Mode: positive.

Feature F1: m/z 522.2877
ms2 = {110.0709: 7, 148.0045: (100, "C2H7NNaO3S+"), 178.0520: 7, 211.1397: 8, 215.1362: 7, 282.0369: 7, 361.2481: 12, 486.2633: 65, 487.2652: 14, 488.2549: 7}
Formula C26H45NO6S, ion [M+Na]+. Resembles Taurochenodeoxycholic acid (CC(CCC(=O)NCCS(=O)(=O)O)C1CCC2C3C(O)CC4CC(O)CCC4(C)C3CCC12C) but not peak for peak; possibly an isomer. Ambiguous: Taurodeoxycholic acid (CC(CCC(=O)NCCS(=O)(=O)O)C1CCC2C3CCC4CC(O)CCC4(C)C3CC(O)C12C) fits too. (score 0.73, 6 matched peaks). Retention time: 801 s.

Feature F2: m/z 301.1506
ms2 = {110.0725: 30, 127.0876: (100, "C6H11N2O+ (C6H10N2O4 lost)"), 129.1026: (26, "C6H13N2O+ (C6H8N2O4 lost)"), 130.0524: (56, "C8H6N2+•"), 147.0765: (76, "C5H11N2O3+ (C7H10N2O2 lost)"), 155.0843: 30, 173.0996: 19, 187.0695: 19, 227.1041: (46, "C10H15N2O4+ (C2H6N2O lost)"), 244.1292: (95, "C10H18N3O4+ (C2H3NO lost)")}
C12H21N4O5+; most likely C12H20N4O5 as [M+H]+. No structure assigned. (p = 0.93). Retention time: 65 s.
Candidates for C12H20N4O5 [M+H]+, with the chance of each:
  Gly-Pro-Gln, NCC(=O)N1CCCC1C(=O)NC(CCC(N)=O)C(=O)O: 0.49
  not listed: 0.51

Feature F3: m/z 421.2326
ms2 = {141.0897: (9, "C6H14NaO2+"), 146.9849: (67, "C4H4O4P+"), 166.0852: 6, 203.0425: 12, 221.0568: 35, 275.1135: 8, 321.1425: (100, "C12H27NaO6P+ (C6H12O lost)"), 322.1545: 11, 328.1666: 6, 421.2340: (94, "C18H39NaO7P+ (precursor)")}
C18H39NaO7P+; most likely C18H39O7P as [M+Na]+. No structure assigned. (p = 0.96). Retention time: 509 s.
Candidates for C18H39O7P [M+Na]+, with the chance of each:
  Tri(butoxyethyl)phosphate, CCCCOCCOP(=O)(OCCOCCCC)OCCOCCCC: 0.17
  not listed: 0.83

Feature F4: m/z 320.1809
ms2 = {110.0731: 14, 128.1088: 15, 143.0819: (17, "C6H11N2O2+ (C7H15NO4 lost)"), 143.1188: (17, "C7H15N2O+ (C6H11NO5 lost)"), 158.0933: (27, "C6H12N3O2+ (C7H14O4 lost)"), 171.0792: (17, "C10H9N3+•"), 173.1298: (100, "C8H17N2O2+ (C5H9NO4 lost)"), 174.1313: 12, 175.1179: 29, 185.1649: (20, "C10H21N2O+ (C3H5NO5 lost)")}
C13H26N3O6+; most likely C13H25N3O6 as [M+H]+. No structure assigned. (p = 0.92). Retention time: 137 s.

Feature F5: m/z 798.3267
ms2 = {229.1550: (9, "C11H21N2O3+"), 244.1324: 8, 437.1942: 10, 459.1808: 22, 460.1886: 8, 528.2009: 8, 544.2781: 12, 574.2087: 20, 575.2084: 7, 798.3308: (100, "C35H49N7NaO13+ (precursor)")}
C35H49N7NaO13+; most likely C35H49N7O13 as [M+Na]+. No structure assigned. This ion alone may not settle the call. (p = 0.91). Retention time: 462 s.

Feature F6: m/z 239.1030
ms2 = {119.0509: 24, 123.0459: 24, 128.0505: 11, 129.1039: 7, 136.0769: (100, "C8H10NO+ (C3H5NO3 lost)"), 137.0812: 7, 146.0608: 60, 147.0469: 11, 147.0657: 12, 165.0559: (24, "C9H9O3+ (C2H6N2O lost)")}
Formula C11H14N2O4, ion [M+H]+. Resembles Gly-Tyr (NCC(=O)NC(Cc1ccc(O)cc1)C(=O)O) but not peak for peak; possibly an isomer. Retention time: 108 s.

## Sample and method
Sample origin: Staphylococcus aureus
MS platform: maXis
Preparation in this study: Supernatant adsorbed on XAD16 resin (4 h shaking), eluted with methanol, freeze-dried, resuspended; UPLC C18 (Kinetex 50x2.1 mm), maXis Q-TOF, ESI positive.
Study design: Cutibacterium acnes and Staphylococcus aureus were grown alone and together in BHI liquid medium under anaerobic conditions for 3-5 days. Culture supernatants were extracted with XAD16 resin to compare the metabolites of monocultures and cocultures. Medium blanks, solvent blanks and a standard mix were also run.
Strain: JE2
Medium: BHI liquid medium
Material: culture supernatant XAD16 extract
Treatment: monoculture
Setting: anaerobic culture
Method: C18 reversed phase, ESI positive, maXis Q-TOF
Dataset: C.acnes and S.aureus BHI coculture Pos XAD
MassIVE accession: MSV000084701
